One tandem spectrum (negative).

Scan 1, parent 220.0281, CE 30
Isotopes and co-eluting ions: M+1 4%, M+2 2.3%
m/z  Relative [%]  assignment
57.938  5
59.012  7  C2H3O2-
61.963  5
80.049  9  C5H6N-
85.100  5
107.089  5
124.005  9  C2H6NO3S- (loss of C5H4O2)
124.039  100  C6H6NO2- (loss of CH4O3S)
142.049  7  C6H8NO3- (loss of CH2O2S)
168.030  18  C7H6NO4- (loss of H4OS)
220.028  11  C7H10NO5S- (precursor)
Interpretation: C7H10NO5S-; most likely C7H11NO5S as [M-H]-. No structure assigned. Likely class: Carboxylic acids and derivatives. (p = 0.86). tR 2.0 min.
Structure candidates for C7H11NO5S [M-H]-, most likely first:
O=C(O)CCC(=O)NC(CS)C(=O)O (in silico), p=8%
O=C1OC(O)(CNCCS)C(O)=C1O, p=3%
none of these, p=89%

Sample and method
Organism: Mus musculus
MS platform: Thermo Q Exactive Orbitrap
Method: negative mode
Strain: C57BL/6
Time: day 21 after surgery
Material: kidney
Treatment: unilateral ischemia-reperfusion (UIR)
Dataset: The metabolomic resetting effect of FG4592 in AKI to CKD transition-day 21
